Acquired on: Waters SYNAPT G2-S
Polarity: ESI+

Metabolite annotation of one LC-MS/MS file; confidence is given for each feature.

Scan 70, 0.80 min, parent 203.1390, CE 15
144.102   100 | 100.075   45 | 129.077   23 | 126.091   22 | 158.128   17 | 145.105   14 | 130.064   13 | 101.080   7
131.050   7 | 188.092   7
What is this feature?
Composition C9H19N2O3+; not identified further. (p = 0.90).
Peak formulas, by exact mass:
- 144.102: C7H14NO2+
- 126.091: C7H12NO+
- 100.075: C5H10NO+

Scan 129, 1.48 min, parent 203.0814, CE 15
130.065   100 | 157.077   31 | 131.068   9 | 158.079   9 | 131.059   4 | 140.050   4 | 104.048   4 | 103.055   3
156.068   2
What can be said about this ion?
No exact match. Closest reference: Indole-3-acetyl-L-alanine, CC(NC(=O)Cc1c[nH]c2ccccc12)C(=O)O ([M+H]+ 247.1077), shifted by -44.0262 (-C2H4O). 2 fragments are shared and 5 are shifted. So [M+H]+ of C11H10N2O2. The link is tentative.
Peak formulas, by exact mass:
- 157.077: C10H9N2+
- 130.065: C9H8N+

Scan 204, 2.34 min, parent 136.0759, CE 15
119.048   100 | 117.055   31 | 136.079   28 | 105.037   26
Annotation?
Composition C8H10NO+; not identified further. (p = 0.94).
Peak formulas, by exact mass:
- 119.048: C8H7O+

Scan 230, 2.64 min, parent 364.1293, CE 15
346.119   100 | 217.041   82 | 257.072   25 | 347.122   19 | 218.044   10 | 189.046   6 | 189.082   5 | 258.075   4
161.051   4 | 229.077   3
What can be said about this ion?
C17H19FN3O5+; most likely C17H18FN3O5 as [M+H]+. No structure assigned. (p = 0.90).
Peak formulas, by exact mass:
- 346.119: C17H17FN3O4+
- 257.072: C14H10FN2O2+
- 189.082: C11H10FN2+

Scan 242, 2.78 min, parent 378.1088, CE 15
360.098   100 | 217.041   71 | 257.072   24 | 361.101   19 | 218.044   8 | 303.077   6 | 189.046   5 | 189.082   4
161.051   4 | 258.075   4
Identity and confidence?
C17H17FN3O6+; most likely C17H16FN3O6 as [M+H]+. No structure assigned. Likely class: Carboxylic acids and derivatives. (p = 0.93).
Chance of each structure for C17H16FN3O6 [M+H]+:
- 0.11 O=C(O)CNC(=O)CNc1cc2c(cc1F)c(=O)c(C(=O)O)cn2C1CC1 (in silico)
- 0.89 not listed
Peak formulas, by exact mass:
- 360.098: C17H15FN3O5+
- 303.077: C15H12FN2O4+
- 257.072: C14H10FN2O2+
- 189.082: C11H10FN2+

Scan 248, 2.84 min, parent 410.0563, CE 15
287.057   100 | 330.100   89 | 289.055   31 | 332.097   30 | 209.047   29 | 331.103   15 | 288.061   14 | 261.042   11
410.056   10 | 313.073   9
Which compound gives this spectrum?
C17H17ClN3O5S+; most likely C17H16ClN3O5S as [M+H]+. No structure assigned. (p = 0.99).
Chance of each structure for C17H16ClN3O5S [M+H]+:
- 0.09 O=S(=O)(O)Oc1ccc2c(c1)N=C(N1CCNCC1)c1cc(Cl)ccc1O2 (in silico)
- 0.06 O=S(=O)(O)Oc1ccc2c(c1)Oc1ccc(Cl)cc1C(N1CCNCC1)=N2 (in silico)
- 0.85 not listed
Peak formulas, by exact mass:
- 410.056: C17H17ClN3O5S+ (precursor)
- 330.100: C17H17ClN3O2+
- 313.073: C17H14ClN2O2+
- 287.057: C15H12ClN2O2+
- 261.042: C13H10ClN2O2+

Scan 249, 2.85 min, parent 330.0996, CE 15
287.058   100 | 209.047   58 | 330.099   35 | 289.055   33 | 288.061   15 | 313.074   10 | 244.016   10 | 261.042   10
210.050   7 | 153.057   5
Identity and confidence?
C17H17ClN3O2+; most likely C17H16ClN3O2 as [M+H]+. No structure assigned. (p = 0.99).
Chance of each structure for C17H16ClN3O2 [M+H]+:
- 0.16 8-Hydroxyamoxapine, Oc1ccc2c(c1)N=C(N1CCNCC1)c1cc(Cl)ccc1O2
- 0.16 7-Hydroxyamoxapine, Oc1ccc2c(c1)Oc1ccc(Cl)cc1C(N1CCNCC1)=N2
- 0.68 not listed
Peak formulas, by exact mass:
- 330.099: C17H17ClN3O2+ (precursor)
- 313.074: C17H14ClN2O2+
- 287.058: C15H12ClN2O2+
- 261.042: C13H10ClN2O2+
- 244.016: C13H7ClNO2+
- 209.047: C10H10ClN2O+

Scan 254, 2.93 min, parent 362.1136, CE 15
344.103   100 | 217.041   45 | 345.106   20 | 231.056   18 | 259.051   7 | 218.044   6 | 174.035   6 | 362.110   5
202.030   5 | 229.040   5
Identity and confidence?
Formula only (level 4): C20H15N3O4, [M+H]+.
Peak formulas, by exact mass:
- 362.110: C20H16N3O4+ (precursor)
- 344.103: C20H14N3O3+

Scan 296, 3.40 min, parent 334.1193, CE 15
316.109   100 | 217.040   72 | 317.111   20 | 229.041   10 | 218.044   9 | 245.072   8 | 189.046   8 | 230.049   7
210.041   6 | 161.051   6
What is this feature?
C16H17FN3O4+; most likely C16H16FN3O4 as [M+H]+. No structure assigned. (p = 0.94).
Chance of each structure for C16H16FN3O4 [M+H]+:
- 0.17 O=CNCCNc1cc2c(cc1F)c(=O)c(C(=O)O)cn2C1CC1 (in silico)
- 0.08 CC1COc2c(N3CC(N)C3)c(F)cc3c(=O)c(C(=O)O)cn1c23
- 0.75 not listed
Peak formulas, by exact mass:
- 316.109: C16H15FN3O3+
- 229.041: C12H6FN2O2+
- 161.051: C9H6FN2+

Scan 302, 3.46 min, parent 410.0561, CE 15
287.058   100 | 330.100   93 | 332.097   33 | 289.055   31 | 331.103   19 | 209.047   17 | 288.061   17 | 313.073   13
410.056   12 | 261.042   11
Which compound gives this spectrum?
C17H17ClN3O5S+; most likely C17H16ClN3O5S as [M+H]+. No structure assigned. Likely class: Benzoxazines. (p = 0.99).
Chance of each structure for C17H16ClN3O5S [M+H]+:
- 0.09 O=S(=O)(O)Oc1ccc2c(c1)N=C(N1CCNCC1)c1cc(Cl)ccc1O2 (in silico)
- 0.06 O=S(=O)(O)Oc1ccc2c(c1)Oc1ccc(Cl)cc1C(N1CCNCC1)=N2 (in silico)
- 0.85 not listed
Peak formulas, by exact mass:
- 410.056: C17H17ClN3O5S+ (precursor)
- 330.100: C17H17ClN3O2+
- 313.073: C17H14ClN2O2+
- 287.058: C15H12ClN2O2+
- 261.042: C13H10ClN2O2+

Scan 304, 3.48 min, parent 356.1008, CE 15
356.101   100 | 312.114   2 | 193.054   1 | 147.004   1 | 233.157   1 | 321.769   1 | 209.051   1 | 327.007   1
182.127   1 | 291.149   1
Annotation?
C16H16FN3NaO4+; most likely C16H16FN3O4 as [M+Na]+. No structure assigned. Another ion of the same compound would help confirm this. (p = 0.91).
Peak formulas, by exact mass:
- 356.101: C16H16FN3NaO4+ (precursor)
- 312.114: C15H16FN3NaO2+
- 209.051: C13H6FN2+

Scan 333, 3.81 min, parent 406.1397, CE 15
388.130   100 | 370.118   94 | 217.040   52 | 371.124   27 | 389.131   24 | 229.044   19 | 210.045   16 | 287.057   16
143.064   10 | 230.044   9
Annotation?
Level 4: C20H18F3N3O3 | [M+H]+.
Peak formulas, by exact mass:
- 388.130: C20H17F3N3O2+
- 370.118: C20H15F3N3O+
- 230.044: C10H7F3NO2+
- 143.064: C3H9F2N2O2+

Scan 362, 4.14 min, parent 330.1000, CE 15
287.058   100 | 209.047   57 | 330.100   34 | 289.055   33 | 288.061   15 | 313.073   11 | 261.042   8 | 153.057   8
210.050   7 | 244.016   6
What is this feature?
C17H17ClN3O2+; most likely C17H16ClN3O2 as [M+H]+. No structure assigned. (p = 1.00).
Chance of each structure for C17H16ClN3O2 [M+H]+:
- 0.13 8-Hydroxyamoxapine, Oc1ccc2c(c1)N=C(N1CCNCC1)c1cc(Cl)ccc1O2
- 0.13 7-Hydroxyamoxapine, Oc1ccc2c(c1)Oc1ccc(Cl)cc1C(N1CCNCC1)=N2
- 0.74 not listed
Peak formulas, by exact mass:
- 330.100: C17H17ClN3O2+ (precursor)
- 313.073: C17H14ClN2O2+
- 287.058: C15H12ClN2O2+
- 261.042: C13H10ClN2O2+
- 244.016: C13H7ClNO2+
- 209.047: C10H10ClN2O+

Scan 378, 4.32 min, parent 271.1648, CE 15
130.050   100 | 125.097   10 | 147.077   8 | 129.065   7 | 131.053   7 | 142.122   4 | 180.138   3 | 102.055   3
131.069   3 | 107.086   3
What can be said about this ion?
C13H23N2O4+; most likely C13H22N2O4 as [M+H]+. No structure assigned. (p = 0.95).
Peak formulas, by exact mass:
- 147.077: C5H11N2O3+
- 142.122: C8H16NO+
- 130.050: C5H8NO3+
- 129.065: C5H9N2O2+
- 125.097: C8H13O+

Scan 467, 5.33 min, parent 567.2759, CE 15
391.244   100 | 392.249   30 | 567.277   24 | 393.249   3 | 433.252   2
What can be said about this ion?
C27H44NaO11+; most likely C27H44O11 as [M+Na]+. No structure assigned. (p = 0.90).
Peak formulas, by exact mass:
- 567.277: C27H44NaO11+ (precursor)
- 391.244: C21H36NaO5+

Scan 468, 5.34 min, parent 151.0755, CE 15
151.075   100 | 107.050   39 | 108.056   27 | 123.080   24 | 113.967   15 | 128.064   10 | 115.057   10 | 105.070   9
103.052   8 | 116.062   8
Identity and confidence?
Composition C9H11O2+; not identified further. (p = 0.97).
Peak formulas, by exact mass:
- 151.075: C9H11O2+ (precursor)
- 123.080: C8H11O+
- 107.050: C7H7O+
- 105.070: C8H9+

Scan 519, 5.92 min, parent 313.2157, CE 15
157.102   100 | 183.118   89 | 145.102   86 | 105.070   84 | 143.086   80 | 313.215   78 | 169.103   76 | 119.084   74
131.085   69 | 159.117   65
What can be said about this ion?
Composition C21H29O2+; not identified further. (p = 1.00).
Peak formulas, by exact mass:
- 313.215: C21H29O2+ (precursor)
- 183.118: C14H15+
- 159.117: C12H15+
- 157.102: C12H13+
- 145.102: C11H13+
- 143.086: C11H11+
- 131.085: C10H11+
- 119.084: C9H11+
- 105.070: C8H9+

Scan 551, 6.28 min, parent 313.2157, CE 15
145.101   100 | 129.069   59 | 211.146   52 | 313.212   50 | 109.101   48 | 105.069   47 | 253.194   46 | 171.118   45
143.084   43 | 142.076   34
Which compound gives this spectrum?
Composition C21H29O2+; not identified further. (p = 0.98).
Peak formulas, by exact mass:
- 253.194: C19H25+
- 171.118: C13H15+
- 145.101: C11H13+
- 129.069: C10H9+
- 109.101: C8H13+
- 105.069: C8H9+

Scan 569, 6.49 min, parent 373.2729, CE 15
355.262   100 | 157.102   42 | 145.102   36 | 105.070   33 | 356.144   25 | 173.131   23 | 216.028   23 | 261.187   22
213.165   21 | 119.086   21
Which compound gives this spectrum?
Composition C24H37O3+; not identified further. (p = 1.00).
Peak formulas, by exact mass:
- 355.262: C24H35O2+
- 261.187: C17H25O2+
- 213.165: C16H21+
- 173.131: C13H17+
- 157.102: C12H13+
- 145.102: C11H13+
- 119.086: C9H11+
- 105.070: C8H9+

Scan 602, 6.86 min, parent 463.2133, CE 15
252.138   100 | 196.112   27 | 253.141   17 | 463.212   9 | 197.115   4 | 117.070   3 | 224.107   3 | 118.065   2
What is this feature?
Best structure, with high confidence: desmethyl loperamide, CNC(=O)C(CCN1CCC(O)(c2ccc(Cl)cc2)CC1)(c1ccccc1)c1ccccc1 (C28H31ClN2O2, [M+H]+). (p = 0.99).
Chance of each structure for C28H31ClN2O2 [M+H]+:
- 0.99 desmethyl loperamide, CNC(=O)C(CCN1CCC(O)(c2ccc(Cl)cc2)CC1)(c1ccccc1)c1ccccc1
- 0.01 not listed
Peak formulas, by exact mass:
- 463.212: C28H32ClN2O2+ (precursor)
- 252.138: C17H18NO+ (piece *CCC(C(=O)NC)(c1ccccc1)c1ccccc1)
- 196.112: C14H14N+

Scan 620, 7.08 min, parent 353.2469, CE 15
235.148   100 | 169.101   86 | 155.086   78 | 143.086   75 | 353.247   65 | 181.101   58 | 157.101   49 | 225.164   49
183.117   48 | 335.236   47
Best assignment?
Composition C24H33O2+; not identified further. (p = 0.99).
Peak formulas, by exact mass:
- 353.247: C24H33O2+ (precursor)
- 335.236: C24H31O+
- 235.148: C18H19+
- 225.164: C17H21+
- 183.117: C14H15+
- 181.101: C14H13+
- 169.101: C13H13+
- 157.101: C12H13+
- 155.086: C12H11+
- 143.086: C11H11+

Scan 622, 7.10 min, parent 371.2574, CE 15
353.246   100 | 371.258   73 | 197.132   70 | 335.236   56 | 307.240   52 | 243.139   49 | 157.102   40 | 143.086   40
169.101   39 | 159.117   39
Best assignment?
Composition C24H35O3+; not identified further. (p = 1.00).
Peak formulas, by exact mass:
- 371.258: C24H35O3+ (precursor)
- 353.246: C24H33O2+
- 335.236: C24H31O+
- 307.240: C23H31+
- 243.139: C16H19O2+
- 197.132: C15H17+
- 169.101: C13H13+
- 159.117: C12H15+
- 157.102: C12H13+
- 143.086: C11H11+

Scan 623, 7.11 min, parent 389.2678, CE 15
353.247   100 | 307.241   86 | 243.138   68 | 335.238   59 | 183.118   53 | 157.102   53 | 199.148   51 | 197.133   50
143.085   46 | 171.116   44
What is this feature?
Composition C24H37O4+; not identified further. (p = 1.00).
Peak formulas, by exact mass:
- 353.247: C24H33O2+
- 335.238: C24H31O+
- 307.241: C23H31+
- 243.138: C16H19O2+
- 199.148: C15H19+
- 197.133: C15H17+
- 183.118: C14H15+
- 171.116: C13H15+
- 157.102: C12H13+
- 143.085: C11H11+

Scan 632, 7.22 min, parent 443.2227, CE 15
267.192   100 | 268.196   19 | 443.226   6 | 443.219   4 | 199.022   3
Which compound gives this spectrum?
C20H36NaO9+; most likely C20H36O9 as [M+Na]+. No structure assigned. (p = 0.90).
Peak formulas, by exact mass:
- 443.226: C20H36NaO9+ (precursor)
- 267.192: C14H28NaO3+
